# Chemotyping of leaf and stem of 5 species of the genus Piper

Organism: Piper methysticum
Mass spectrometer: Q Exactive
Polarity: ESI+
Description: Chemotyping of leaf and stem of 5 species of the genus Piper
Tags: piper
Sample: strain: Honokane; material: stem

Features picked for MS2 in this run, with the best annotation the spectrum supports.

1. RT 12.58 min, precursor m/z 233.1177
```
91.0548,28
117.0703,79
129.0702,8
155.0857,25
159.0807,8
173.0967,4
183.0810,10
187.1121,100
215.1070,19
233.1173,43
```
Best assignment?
Neutral formula C14H16O3 ([M+H]+); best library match Dihydrokavain, SMILES COC1=CC(=O)OC(CCc2ccccc2)C1. (Phenylpropanoids and polyketides > Kavalactones).
Assigned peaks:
91.0548 C7H7+ benzyl/tropylium
117.0703 C9H9+ loss of C5H8O3
129.0702 C10H9+ loss of C4H8O3
155.0857 C12H11+ loss of C2H6O3
159.0807 C11H11O+ loss of C3H6O2
173.0967 C12H13O+ loss of C2H4O2
183.0810 C13H11O+ loss of CH6O2
187.1121 C13H15O+ loss of CH2O2
215.1070 C14H15O2+ loss of H2O
233.1173 precursor

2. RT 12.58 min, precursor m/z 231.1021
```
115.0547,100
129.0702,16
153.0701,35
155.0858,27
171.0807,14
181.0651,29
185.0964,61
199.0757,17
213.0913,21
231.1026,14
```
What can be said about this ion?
Neutral formula C14H14O3 ([M+H]+); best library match Kawain, SMILES COC1=CC(=O)OC(C=Cc2ccccc2)C1. Compound class: Phenylpropanoids and polyketides > Kavalactones.
Assigned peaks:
115.0547 C9H7+ loss of C5H8O3
129.0702 C10H9+ loss of C4H6O3
153.0701 C12H9+ loss of C2H6O3
155.0858 C12H11+ loss of C2H4O3
171.0807 C12H11O+ loss of C2H4O2
181.0651 C13H9O+ loss of CH6O2
185.0964 C13H13O+ loss of CH2O2
199.0757 C13H11O2+ loss of CH4O
213.0913 C14H13O2+ loss of H2O
231.1026 precursor

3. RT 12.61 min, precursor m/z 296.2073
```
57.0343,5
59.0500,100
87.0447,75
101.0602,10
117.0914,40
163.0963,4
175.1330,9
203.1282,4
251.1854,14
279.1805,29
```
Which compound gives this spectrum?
Ion C13H30NO6+, likely [M+NH4]+ of C13H26O6; structure open.
Candidates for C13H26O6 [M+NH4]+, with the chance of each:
CC(O)COC(C)COC(C)COC(C)COC=O (in silico), p=0.09
O=COCCCOCCCOCCCOCCCO (in silico), p=0.03
CC(COC(C)COC(C)COC(C)CO)OC=O (in silico), p=0.03
not listed, p=0.85
Assigned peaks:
57.0343 C3H5O+
59.0500 C3H7O+
87.0447 C4H7O2+
101.0602 C5H9O2+ loss of C8H21NO4
117.0914 C6H13O2+ loss of C7H17NO4
163.0963 C7H15O4+ loss of C6H15NO2
175.1330 C9H19O3+ loss of C4H11NO3
203.1282 C10H19O4+ loss of C3H11NO2
251.1854 C12H27O5+ loss of CH3NO
279.1805 C13H27O6+ loss of NH3

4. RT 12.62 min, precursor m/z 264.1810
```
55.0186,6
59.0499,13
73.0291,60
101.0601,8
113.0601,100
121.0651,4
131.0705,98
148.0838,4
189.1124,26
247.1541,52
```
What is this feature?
Ion C12H26NO5+, likely [M+NH4]+ of C12H22O5; structure open.
Candidates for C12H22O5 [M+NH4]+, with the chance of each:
O=C1CCOCCCOCCCOCCCO1 (in silico), p=0.15
not listed, p=0.85
Assigned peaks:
55.0186 C3H3O+
59.0499 C3H7O+
73.0291 C3H5O2+ loss of C9H21NO3
101.0601 C5H9O2+ loss of C7H17NO3
113.0601 C6H9O2+ loss of C6H17NO3
121.0651 C8H9O+ loss of C4H17NO4
131.0705 C6H11O3+ loss of C6H15NO2
189.1124 C9H17O4+ loss of C3H9NO
247.1541 C12H23O5+ loss of NH3

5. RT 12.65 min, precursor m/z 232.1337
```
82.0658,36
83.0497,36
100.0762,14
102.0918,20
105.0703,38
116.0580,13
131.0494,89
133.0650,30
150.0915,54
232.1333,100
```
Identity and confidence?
Composition C14H18NO2+; not identified further.
Assigned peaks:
82.0658 C5H8N+ loss of C9H10O2
83.0497 C5H7O+ loss of C9H11NO
100.0762 C5H10NO+ loss of C9H8O
102.0918 C5H12NO+ loss of C9H6O
105.0703 C8H9+ loss of C6H9NO2
131.0494 C9H7O+ loss of C5H11NO
133.0650 C9H9O+ loss of C5H9NO
150.0915 C9H12NO+ loss of C5H6O
232.1333 precursor

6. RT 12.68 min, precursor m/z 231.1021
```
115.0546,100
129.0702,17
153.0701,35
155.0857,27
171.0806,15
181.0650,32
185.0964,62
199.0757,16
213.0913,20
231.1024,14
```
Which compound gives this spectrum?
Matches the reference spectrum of Kawain. Formula C14H14O3, ion [M+H]+, structure c1ccccc1C=CC1CC(OC)=CC(=O)O1. Stereochemistry is not determined. Class: Phenylpropanoids and polyketides / Kavalactones.
Assigned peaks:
115.0546 C9H7+ loss of C5H8O3
129.0702 C10H9+ loss of C4H6O3
153.0701 C12H9+ loss of C2H6O3
155.0857 C12H11+ loss of C2H4O3
171.0806 C12H11O+ loss of C2H4O2
181.0650 C13H9O+ loss of CH6O2
185.0964 C13H13O+ loss of CH2O2
199.0757 C13H11O2+ loss of CH4O
213.0913 C14H13O2+ loss of H2O
231.1024 precursor

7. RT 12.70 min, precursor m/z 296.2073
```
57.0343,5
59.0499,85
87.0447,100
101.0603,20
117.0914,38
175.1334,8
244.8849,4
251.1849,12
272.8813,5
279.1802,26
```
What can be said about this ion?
Ion C13H30NO6+, likely [M+NH4]+ of C13H26O6; structure open.
Candidates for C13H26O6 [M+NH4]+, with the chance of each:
CC(O)COC(C)COC(C)COC(C)COC=O (in silico), p=0.09
O=COCCCOCCCOCCCOCCCO (in silico), p=0.03
CC(COC(C)COC(C)COC(C)CO)OC=O (in silico), p=0.03
not listed, p=0.85
Assigned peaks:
57.0343 C3H5O+
59.0499 C3H7O+
87.0447 C4H7O2+
101.0603 C5H9O2+ loss of C8H21NO4
117.0914 C6H13O2+ loss of C7H17NO4
175.1334 C9H19O3+ loss of C4H11NO3
251.1849 C12H27O5+ loss of CH3NO
279.1802 C13H27O6+ loss of NH3

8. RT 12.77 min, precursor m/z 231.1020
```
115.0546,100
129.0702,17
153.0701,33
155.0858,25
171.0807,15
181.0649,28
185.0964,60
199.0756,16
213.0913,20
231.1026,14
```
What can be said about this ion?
Putatively Kawain (C14H14O3, [M+H]+): COC1=CC(=O)OC(C=Cc2ccccc2)C1. Compound class: Phenylpropanoids and polyketides > Kavalactones.
Assigned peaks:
115.0546 C9H7+ loss of C5H8O3
129.0702 C10H9+ loss of C4H6O3
153.0701 C12H9+ loss of C2H6O3
155.0858 C12H11+ loss of C2H4O3
171.0807 C12H11O+ loss of C2H4O2
181.0649 C13H9O+ loss of CH6O2
185.0964 C13H13O+ loss of CH2O2
199.0756 C13H11O2+ loss of CH4O
213.0913 C14H13O2+ loss of H2O
231.1026 precursor

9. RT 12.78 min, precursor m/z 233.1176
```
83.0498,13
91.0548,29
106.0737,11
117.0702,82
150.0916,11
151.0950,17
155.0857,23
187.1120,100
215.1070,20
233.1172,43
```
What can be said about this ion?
Putatively Dihydrokavain (C14H16O3, [M+H]+): COC1=CC(=O)OC(CCc2ccccc2)C1 Regioisomers cannot be ruled out by MS2. (Kavalactones).
Assigned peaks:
91.0548 C7H7+ benzyl/tropylium
117.0702 C9H9+ loss of C5H8O3
155.0857 C12H11+ loss of C2H6O3
187.1120 C13H15O+ loss of CH2O2
215.1070 C14H15O2+ loss of H2O
233.1172 precursor

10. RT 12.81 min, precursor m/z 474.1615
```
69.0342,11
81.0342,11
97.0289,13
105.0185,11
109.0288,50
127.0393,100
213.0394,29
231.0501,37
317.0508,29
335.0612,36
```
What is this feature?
Composition C20H28NO12+; not identified further.
Assigned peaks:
69.0342 C4H5O+
81.0342 C5H5O+
97.0289 C5H5O2+
105.0185 C3H5O4+
109.0288 C6H5O2+
127.0393 C6H7O3+
213.0394 C9H9O6+
231.0501 C9H11O7+
317.0508 C12H13O10+ loss of C8H15NO2
335.0612 C12H15O11+ loss of C8H13NO

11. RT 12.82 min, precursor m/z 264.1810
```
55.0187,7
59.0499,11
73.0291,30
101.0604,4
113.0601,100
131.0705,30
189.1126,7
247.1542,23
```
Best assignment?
Ion C12H26NO5+, likely [M+NH4]+ of C12H22O5; structure open.
Candidates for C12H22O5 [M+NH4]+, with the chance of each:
O=C1CCOCCCOCCCOCCCO1 (in silico), p=0.15
not listed, p=0.85
Assigned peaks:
55.0187 C3H3O+
59.0499 C3H7O+
73.0291 C3H5O2+ loss of C9H21NO3
113.0601 C6H9O2+ loss of C6H17NO3
131.0705 C6H11O3+ loss of C6H15NO2
189.1126 C9H17O4+ loss of C3H9NO
247.1542 C12H23O5+ loss of NH3

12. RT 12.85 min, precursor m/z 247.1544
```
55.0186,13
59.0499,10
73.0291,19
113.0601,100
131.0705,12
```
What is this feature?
Composition C12H23O5+; not identified further.
Assigned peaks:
55.0186 C3H3O+ loss of C9H20O4
59.0499 C3H7O+ loss of C9H16O4
73.0291 C3H5O2+ loss of C9H18O3
113.0601 C6H9O2+ loss of C6H14O3
131.0705 C6H11O3+ loss of C6H12O2

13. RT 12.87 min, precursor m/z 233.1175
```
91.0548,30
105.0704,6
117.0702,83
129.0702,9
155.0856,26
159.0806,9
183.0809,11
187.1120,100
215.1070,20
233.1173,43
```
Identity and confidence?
[M+H]+, C14H16O3, COC1=CC(=O)OC(CCc2ccccc2)C1, Dihydrokavain [level 2]. Belongs to Phenylpropanoids and polyketides / Kavalactones.
Assigned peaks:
91.0548 C7H7+ benzyl/tropylium
105.0704 C8H9+ loss of C6H8O3
117.0702 C9H9+ loss of C5H8O3
129.0702 C10H9+ loss of C4H8O3
155.0856 C12H11+ loss of C2H6O3
159.0806 C11H11O+ loss of C3H6O2
183.0809 C13H11O+ loss of CH6O2
187.1120 C13H15O+ loss of CH2O2
215.1070 C14H15O2+ loss of H2O
233.1173 precursor

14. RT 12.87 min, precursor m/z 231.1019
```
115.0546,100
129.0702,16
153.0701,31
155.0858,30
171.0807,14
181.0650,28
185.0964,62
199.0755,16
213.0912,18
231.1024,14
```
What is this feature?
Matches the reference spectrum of Kawain. Formula C14H14O3, ion [M+H]+, structure c1ccccc1C=CC1CC(OC)=CC(=O)O1. Compound class: Phenylpropanoids and polyketides / Kavalactones.
Assigned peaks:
115.0546 C9H7+ loss of C5H8O3
129.0702 C10H9+ loss of C4H6O3
153.0701 C12H9+ loss of C2H6O3
155.0858 C12H11+ loss of C2H4O3
171.0807 C12H11O+ loss of C2H4O2
181.0650 C13H9O+ loss of CH6O2
185.0964 C13H13O+ loss of CH2O2
199.0755 C13H11O2+ loss of CH4O
213.0912 C14H13O2+ loss of H2O
231.1024 precursor

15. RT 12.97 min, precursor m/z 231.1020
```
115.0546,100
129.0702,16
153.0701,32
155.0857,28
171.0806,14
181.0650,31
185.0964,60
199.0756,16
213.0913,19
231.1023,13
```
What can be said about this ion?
[M+H]+, C14H14O3, COC1=CC(=O)OC(C=Cc2ccccc2)C1, Kawain [level 2]. (Kavalactones).
Assigned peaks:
115.0546 C9H7+ loss of C5H8O3
129.0702 C10H9+ loss of C4H6O3
153.0701 C12H9+ loss of C2H6O3
155.0857 C12H11+ loss of C2H4O3
171.0806 C12H11O+ loss of C2H4O2
181.0650 C13H9O+ loss of CH6O2
185.0964 C13H13O+ loss of CH2O2
199.0756 C13H11O2+ loss of CH4O
213.0913 C14H13O2+ loss of H2O
231.1023 precursor

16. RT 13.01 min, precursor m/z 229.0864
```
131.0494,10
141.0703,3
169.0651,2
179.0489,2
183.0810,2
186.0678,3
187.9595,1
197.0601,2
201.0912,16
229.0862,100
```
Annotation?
C14H12O3, seen as [M+H]+. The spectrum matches Desmethoxyyangonin, COc1cc(C=Cc2ccccc2)oc(=O)c1 (MSI level 2). Compound class: Phenylpropanoids and polyketides / Kavalactones.
Assigned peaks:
131.0494 C9H7O+ loss of C5H6O2
141.0703 C11H9+ loss of C3H4O3
169.0651 C12H9O+ loss of C2H4O2
179.0489 C13H7O+ loss of CH6O2
183.0810 C13H11O+ loss of CH2O2
186.0678 C12H10O2+•
197.0601 C13H9O2+ loss of CH4O
201.0912 C13H13O2+ loss of CO
229.0862 precursor

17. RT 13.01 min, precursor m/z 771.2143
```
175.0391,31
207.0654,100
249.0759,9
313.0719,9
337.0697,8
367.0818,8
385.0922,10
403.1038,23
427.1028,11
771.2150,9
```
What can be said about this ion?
Composition C37H39O18+; not identified further. Likely class: Flavonoids.
Assigned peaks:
175.0391 C10H7O3+
207.0654 C11H11O4+
249.0759 C13H13O5+
313.0719 C17H13O6+
367.0818 C20H15O7+
385.0922 C20H17O8+
403.1038 C20H19O9+
427.1028 C22H19O9+
771.2150 precursor

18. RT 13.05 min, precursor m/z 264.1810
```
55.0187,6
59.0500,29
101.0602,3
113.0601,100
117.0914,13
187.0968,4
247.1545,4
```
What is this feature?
Ion C12H26NO5+, likely [M+NH4]+ of C12H22O5; structure open.
Assigned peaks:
55.0187 C3H3O+
59.0500 C3H7O+
113.0601 C6H9O2+ loss of C6H17NO3
117.0914 C6H13O2+ loss of C6H13NO3
187.0968 C9H15O4+ loss of C3H11NO

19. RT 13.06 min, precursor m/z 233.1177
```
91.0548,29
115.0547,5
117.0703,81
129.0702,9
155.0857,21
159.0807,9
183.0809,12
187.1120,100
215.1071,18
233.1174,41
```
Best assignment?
Neutral formula C14H16O3 ([M+H]+); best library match Dihydrokavain, SMILES COC1=CC(=O)OC(CCc2ccccc2)C1. Isomers are not excluded. (Kavalactones).
Assigned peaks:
91.0548 C7H7+ benzyl/tropylium
115.0547 C9H7+ loss of C5H10O3
117.0703 C9H9+ loss of C5H8O3
129.0702 C10H9+ loss of C4H8O3
155.0857 C12H11+ loss of C2H6O3
159.0807 C11H11O+ loss of C3H6O2
183.0809 C13H11O+ loss of CH6O2
187.1120 C13H15O+ loss of CH2O2
215.1071 C14H15O2+ loss of H2O
233.1174 precursor

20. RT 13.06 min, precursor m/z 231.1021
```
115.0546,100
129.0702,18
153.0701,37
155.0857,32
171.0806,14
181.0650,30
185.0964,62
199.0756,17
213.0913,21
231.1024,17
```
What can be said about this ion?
Level 2: Kawain | C14H14O3 | [M+H]+ | COC1=CC(=O)OC(C=Cc2ccccc2)C1 A positional isomer or stereoisomer could give the same spectrum. Belongs to Phenylpropanoids and polyketides / Kavalactones.
Assigned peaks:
115.0546 C9H7+ loss of C5H8O3
129.0702 C10H9+ loss of C4H6O3
153.0701 C12H9+ loss of C2H6O3
155.0857 C12H11+ loss of C2H4O3
171.0806 C12H11O+ loss of C2H4O2
181.0650 C13H9O+ loss of CH6O2
185.0964 C13H13O+ loss of CH2O2
199.0756 C13H11O2+ loss of CH4O
213.0913 C14H13O2+ loss of H2O
231.1024 precursor
